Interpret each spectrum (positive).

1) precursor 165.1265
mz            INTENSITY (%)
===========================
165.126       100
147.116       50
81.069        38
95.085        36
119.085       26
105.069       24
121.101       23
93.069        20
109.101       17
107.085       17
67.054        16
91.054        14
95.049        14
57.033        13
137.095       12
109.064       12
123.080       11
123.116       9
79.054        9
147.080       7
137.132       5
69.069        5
Composition C11H17O+; not identified further. Possibly formed in the source. Estimated probability 1.00. RT 8.8 min.
Fragment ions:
  57.033 = C3H5O+ loss of C8H12
  67.054 = C5H7+ loss of C6H10O
  69.069 = C5H9+ loss of C6H8O
  79.054 = C6H7+ loss of C5H10O
  81.069 = C6H9+ loss of C5H8O
  91.054 = C7H7+ loss of C4H10O
  93.069 = C7H9+ loss of C4H8O
  95.049 = C6H7O+ loss of C5H10
  95.085 = C7H11+ loss of C4H6O
  105.069 = C8H9+ loss of C3H8O
  107.085 = C8H11+ loss of C3H6O
  109.064 = C7H9O+ loss of C4H8
  109.101 = C8H13+ loss of C3H4O
  119.085 = C9H11+ loss of C2H6O
  121.101 = C9H13+ loss of C2H4O
  123.080 = C8H11O+ loss of C3H6
  123.116 = C9H15+ loss of C2H2O
  137.095 = C9H13O+ loss of C2H4
  137.132 = C10H17+ loss of CO
  147.116 = C11H15+ loss of H2O
  165.126 = precursor

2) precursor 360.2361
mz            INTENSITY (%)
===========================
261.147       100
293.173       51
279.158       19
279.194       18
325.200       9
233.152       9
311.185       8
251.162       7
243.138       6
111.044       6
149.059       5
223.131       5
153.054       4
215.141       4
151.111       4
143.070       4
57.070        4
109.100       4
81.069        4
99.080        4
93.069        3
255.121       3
Likely formula C18H30O6 ([M+NH4]+, ion C18H34NO6+). Estimated probability 1.00. RT 8.8 min.
Fragment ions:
  111.044 = C6H7O2+
  149.059 = C9H9O2+
  151.111 = C10H15O+
  153.054 = C8H9O3+
  215.141 = C15H19O+ loss of C3H15NO5
  233.152 = C15H21O2+ loss of C3H13NO4
  251.162 = C15H23O3+ loss of C3H11NO3
  261.147 = C16H21O3+ loss of C2H13NO3
  279.158 = C16H23O4+ loss of C2H11NO2
  279.194 = C17H27O3+ loss of CH7NO3
  293.173 = C17H25O4+ loss of CH9NO2

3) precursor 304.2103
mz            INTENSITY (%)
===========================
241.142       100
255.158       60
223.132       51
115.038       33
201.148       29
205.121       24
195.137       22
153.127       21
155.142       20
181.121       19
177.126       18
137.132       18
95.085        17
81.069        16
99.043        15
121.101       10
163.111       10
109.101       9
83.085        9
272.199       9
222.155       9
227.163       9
Likely formula C15H26O5 ([M+NH4]+, ion C15H30NO5+). Estimated probability 0.97. RT 8.8 min.
Fragment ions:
  81.069 = C6H9+
  83.085 = C6H11+
  95.085 = C7H11+
  99.043 = C5H7O2+
  109.101 = C8H13+ loss of C7H17NO5
  115.038 = C5H7O3+ loss of C10H23NO2
  121.101 = C9H13+ loss of C6H17NO5
  137.132 = C10H17+ loss of C5H13NO5
  153.127 = C10H17O+ loss of C5H13NO4
  155.142 = C10H19O+ loss of C5H11NO4
  163.111 = C11H15O+ loss of C4H15NO4
  177.126 = C12H17O+ loss of C3H13NO4
  195.137 = C12H19O2+ loss of C3H11NO3
  201.148 = C11H21O3+ loss of C4H9NO2
  205.121 = C13H17O2+ loss of C2H13NO3
  223.132 = C13H19O3+ loss of C2H11NO2
  227.163 = C13H23O3+ loss of C2H7NO2
  241.142 = C13H21O4+ loss of C2H9NO
  255.158 = C14H23O4+ loss of CH7NO

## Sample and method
Source given for the study: environmental samples
Study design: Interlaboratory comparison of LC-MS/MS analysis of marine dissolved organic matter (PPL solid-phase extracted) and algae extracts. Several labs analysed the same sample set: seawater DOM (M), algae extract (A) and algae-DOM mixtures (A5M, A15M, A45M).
Material: algae extract 15% in marine DOM
Method: laboratory 30
Extract: PPL solid-phase extraction
Project: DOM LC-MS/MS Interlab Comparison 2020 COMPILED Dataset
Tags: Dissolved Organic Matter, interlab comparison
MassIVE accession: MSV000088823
